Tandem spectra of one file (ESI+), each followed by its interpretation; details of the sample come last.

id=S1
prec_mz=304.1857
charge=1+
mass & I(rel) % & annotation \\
84.044 & 2 &  \\
86.097 & 66 & C5H12N+ \\
101.071 & 13 & C4H9N2O+ \\
120.066 & 8 & C4H10NO3+ \\
130.050 & 2 &  \\
142.123 & 6 & C8H16NO+ \\
143.118 & 6 & C7H15N2O+ \\
157.134 & 50 & C8H17N2O+ \\
173.092 & 5 & C7H13N2O3+ \\
185.129 & 20 & C9H17N2O2+ \\
187.144 & 100 & C9H19N2O2+ \\
191.102 & 2 &  \\
203.139 & 3 &  \\
215.139 & 24 & C10H19N2O3+ loss of C3H7NO2 \\
286.176 & 7 & C13H24N3O4+ loss of H2O \\
Ion C13H26N3O5+, likely [M+H]+ of C13H25N3O5; structure open. Likely class: Polypeptides. Elutes at 0.6 min.
Ranked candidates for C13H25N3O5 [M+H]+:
  Leu-Ala-Thr, CC(C)CC(N)C(=O)NC(C)C(=O)NC(C(=O)O)C(C)O 0.11
  none of these 0.89

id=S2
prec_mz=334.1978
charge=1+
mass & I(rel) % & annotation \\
86.097 & 31 & C5H12N+ \\
101.071 & 11 & C4H9N2O+ \\
120.066 & 6 & C4H10NO3+ \\
142.123 & 8 & C8H16NO+ \\
143.118 & 5 & C7H15N2O+ \\
185.092 & 5 & C8H13N2O3+ \\
187.144 & 100 & C9H19N2O2+ \\
215.139 & 34 & C10H19N2O3+ \\
221.114 & 4 &  \\
298.175 & 4 & C14H24N3O4+ loss of 2 H2O \\
316.186 & 8 & C14H26N3O5+ loss of H2O \\
Ion C14H28N3O6+, likely [M+H]+ of C14H27N3O6; structure open. Likely class: Polypeptides. Elutes at 0.6 min.
Ranked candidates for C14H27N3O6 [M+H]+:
  Thr-Leu-Thr, CC(C)CC(NC(=O)C(N)C(C)O)C(=O)NC(C(=O)O)C(C)O 0.19
  Thr-Ile-Thr, CCC(C)C(NC(=O)C(N)C(C)O)C(=O)NC(C(=O)O)C(C)O 0.11
  none of these 0.70

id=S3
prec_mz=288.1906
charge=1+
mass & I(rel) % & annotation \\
86.097 & 100 & C5H12N+ \\
128.107 & 4 &  \\
154.086 & 3 &  \\
175.107 & 7 &  \\
175.120 & 2 &  \\
185.165 & 89 & C10H21N2O+ \\
189.123 & 14 & C8H17N2O3+ loss of C5H9NO \\
213.160 & 29 & C11H21N2O2+ loss of C2H5NO2 \\
Ion C13H26N3O4+, likely [M+H]+ of C13H25N3O4; structure open. Likely class: Polypeptides. Elutes at 0.6 min.

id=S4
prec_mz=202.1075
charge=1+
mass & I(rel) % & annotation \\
83.049 & 4 &  \\
84.080 & 3 &  \\
86.097 & 4 &  \\
88.039 & 8 & C3H6NO2+ \\
101.060 & 7 & C5H9O2+ \\
102.091 & 3 &  \\
108.081 & 8 & C7H10N+ loss of C2H6O4 \\
110.060 & 2 &  \\
111.044 & 8 & C6H7O2+ loss of C3H9NO2 \\
124.076 & 12 & C7H10NO+ loss of C2H6O3 \\
129.055 & 4 &  \\
130.086 & 13 & C6H12NO2+ loss of C3H4O2 \\
138.091 & 5 & C8H12NO+ loss of CH2O2 + H2O \\
140.107 & 6 & C8H14NO+ loss of CH2O3 \\
144.102 & 4 & C7H14NO2+ loss of C2H2O2 \\
152.071 & 48 & C8H10NO2+ loss of CH6O2 \\
156.102 & 30 & C8H14NO2+ loss of CH2O2 \\
156.138 & 21 &  \\
166.087 & 4 &  \\
170.081 & 6 & C8H12NO3+ loss of CH4O \\
184.097 & 100 & C9H14NO3+ loss of H2O \\
202.108 & 40 & precursor \\
Ion formula C9H16NO4+; adduct and structure open. Elutes at 0.6 min.

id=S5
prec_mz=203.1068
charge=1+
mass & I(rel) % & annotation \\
133.101 & 7 & C10H13+ loss of C3H2O2 \\
146.073 & 3 &  \\
161.096 & 100 & C11H13O+ loss of C2H2O \\
175.112 & 3 &  \\
203.107 & 12 & precursor \\
Ion formula C13H15O2+; adduct and structure open. Elutes at 0.2 min.

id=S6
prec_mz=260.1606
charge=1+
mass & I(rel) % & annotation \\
83.061 & 10 & C4H7N2+ \\
84.045 & 10 & C4H6NO+ \\
86.097 & 70 & C5H12N+ \\
90.055 & 3 &  \\
101.071 & 2 &  \\
132.102 & 12 & C6H14NO2+ \\
143.118 & 100 & C7H15N2O+ \\
171.113 & 27 & C8H15N2O2+ loss of C3H7NO2 \\
191.059 & 2 &  \\
196.145 & 4 & C10H18N3O+ loss of CH2O2 + H2O \\
197.128 & 16 & C10H17N2O2+ loss of CH5NO2 \\
219.054 & 4 &  \\
242.150 & 33 & C11H20N3O3+ loss of H2O \\
243.134 & 15 & C11H19N2O4+ loss of NH3 \\
260.163 & 2 & precursor \\
Ion C11H22N3O4+, likely [M+H]+ of C11H21N3O4; structure open. Likely class: Carboxylic acids and derivatives. Elutes at 0.6 min.
Ranked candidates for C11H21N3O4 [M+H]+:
  Gln-Ile, CCC(C)C(NC(=O)C(N)CCC(N)=O)C(=O)O 0.13
  Gln-Leu, CC(C)CC(NC(=O)C(N)CCC(N)=O)C(=O)O 0.04
  none of these 0.83

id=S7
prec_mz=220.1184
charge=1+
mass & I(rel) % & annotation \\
85.065 & 7 & C5H9O+ \\
86.097 & 6 & C5H12N+ \\
87.100 & 4 &  \\
90.055 & 100 & C3H8NO2+ \\
95.049 & 4 & C6H7O+ \\
98.024 & 8 & C4H4NO2+ \\
103.075 & 8 & C5H11O2+ from *C(O)C(C)(C)CO \\
116.034 & 17 & C4H6NO3+ from *C(=O)NCCC(=O)O \\
116.071 & 4 &  \\
124.076 & 13 & C7H10NO+ loss of C2H8O4 \\
130.086 & 4 &  \\
132.102 & 4 &  \\
133.105 & 7 &  \\
142.086 & 8 & C7H12NO2+ loss of C2H6O3 \\
156.102 & 3 & C8H14NO2+ loss of CH2O2 + H2O \\
166.087 & 3 & C9H12NO2+ loss of 3 H2O \\
170.081 & 3 &  \\
174.115 & 3 &  \\
174.132 & 5 &  \\
184.097 & 32 & C9H14NO3+ loss of 2 H2O \\
202.107 & 45 & C9H16NO4+ loss of H2O \\
220.118 & 49 & precursor \\
[M+H]+, C9H17NO5, CC(C)(CO)C(O)C(=O)NCCC(=O)O, pantothenic acid [level 2]. Compound class: Organooxygen compounds. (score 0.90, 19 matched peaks). Elutes at 0.6 min.

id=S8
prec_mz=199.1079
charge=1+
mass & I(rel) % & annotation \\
100.076 & 100 & C5H10NO+ loss of C4H5NO2 \\
109.076 & 6 & C6H9N2+ loss of C3H6O3 \\
111.117 & 3 &  \\
121.076 & 36 & C7H9N2+ loss of C2H6O3 \\
125.003 & 2 &  \\
125.071 & 10 & C6H9N2O+ loss of C3H6O2 \\
133.076 & 8 & C8H9N2+ loss of CH6O3 \\
135.092 & 25 & C8H11N2+ loss of CH2O2 + H2O \\
137.071 & 7 & C7H9N2O+ loss of C2H6O2 \\
140.071 & 3 &  \\
145.076 & 6 & C9H9N2+ loss of 3 H2O \\
151.087 & 4 & C8H11N2O+ loss of CH4O2 \\
153.102 & 7 & C8H13N2O+ loss of CH2O2 \\
154.086 & 4 & C8H12NO2+ loss of CH3NO \\
163.087 & 76 & C9H11N2O+ loss of 2 H2O \\
171.113 & 3 &  \\
181.097 & 63 & C9H13N2O2+ loss of H2O \\
199.108 & 84 & precursor \\
Ion formula C9H15N2O3+; adduct and structure open. Likely class: Diazines. Elutes at 0.5 min.

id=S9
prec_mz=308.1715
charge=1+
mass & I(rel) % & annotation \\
98.060 & 3 &  \\
125.071 & 5 & C6H9N2O+ \\
166.098 & 3 &  \\
167.118 & 14 & C9H15N2O+ \\
195.113 & 92 & C10H15N2O2+ \\
308.172 & 100 & precursor \\
Ion C14H22N5O3+, likely [M+H]+ of C14H21N5O3; structure open. Elutes at 0.6 min.

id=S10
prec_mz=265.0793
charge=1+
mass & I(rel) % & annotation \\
84.081 & 36 & C5H10N+ \\
86.097 & 3 &  \\
91.054 & 2 &  \\
100.076 & 19 & C5H10NO+ \\
102.055 & 8 & C4H8NO2+ \\
120.081 & 91 & C8H10N+ \\
130.086 & 14 & C6H12NO2+ \\
136.076 & 22 & C8H10NO+ \\
136.112 & 44 &  \\
139.037 & 3 &  \\
149.032 & 64 & C5H6N2NaO2+ \\
164.985 & 3 &  \\
166.086 & 60 & C9H12NO2+ loss of CH2NNaO3 \\
177.092 & 2 &  \\
184.098 & 2 &  \\
185.800 & 2 &  \\
201.019 & 3 &  \\
220.170 & 12 &  \\
222.030 & 2 &  \\
235.105 & 2 &  \\
247.105 & 2 &  \\
265.079 & 100 & precursor \\
Ion C10H14N2NaO5+, likely [M+Na]+ of C10H14N2O5; structure open. Likely class: Pyrimidine nucleosides. Elutes at 0.5 min.
Ranked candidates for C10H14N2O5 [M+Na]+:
  Thymidine, Cc1cn(C2CC(O)C(CO)O2)c(=O)[nH]c1=O 0.19
  none of these 0.81

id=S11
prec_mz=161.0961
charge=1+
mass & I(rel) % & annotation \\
88.021 & 1 &  \\
91.054 & 3 & C7H7+ loss of C4H6O \\
93.045 & 1 &  \\
105.070 & 10 & C8H9+ loss of C3H4O \\
117.070 & 1 & C9H9+ loss of C2H4O \\
119.086 & 1 & C9H11+ loss of C2H2O \\
120.056 & 3 &  \\
121.065 & 1 & C8H9O+ loss of C3H4 \\
133.065 & 4 & C9H9O+ loss of C2H4 \\
133.101 & 11 & C10H13+ loss of CO \\
134.071 & 1 &  \\
143.052 & 1 &  \\
143.086 & 2 & C11H11+ loss of H2O \\
146.073 & 5 & C10H10O+• \\
161.096 & 100 & precursor \\
Ion formula C11H13O+; adduct and structure open. Elutes at 0.4 min.

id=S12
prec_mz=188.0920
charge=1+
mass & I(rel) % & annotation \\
83.049 & 4 & C5H7O+ \\
101.060 & 15 & C5H9O2+ loss of C3H5NO2 \\
111.044 & 21 & C6H7O2+ loss of C2H7NO2 \\
113.964 & 3 &  \\
116.963 & 3 &  \\
124.076 & 6 & C7H10NO+ loss of CH2O2 + H2O \\
129.055 & 10 & C6H9O3+ loss of C2H5NO \\
142.086 & 52 & C7H12NO2+ loss of CH2O2 \\
147.065 & 4 & C6H11O4+ loss of C2H3N \\
152.071 & 17 & C8H10NO2+ loss of 2 H2O \\
152.107 & 2 &  \\
164.985 & 15 &  \\
170.081 & 100 & C8H12NO3+ loss of H2O \\
170.116 & 2 &  \\
188.092 & 6 & precursor \\
Ion formula C8H14NO4+; adduct and structure open. Elutes at 0.6 min.

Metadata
Species: Amycolatopsis
Mass spectrometer: Q-Exactive
Preparation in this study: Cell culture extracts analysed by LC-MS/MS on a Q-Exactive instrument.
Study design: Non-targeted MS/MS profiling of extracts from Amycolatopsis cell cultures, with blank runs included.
Method: Q-Exactive LC-MS/MS
Material: cell culture extract
Title: Amycolatopsis Extracts
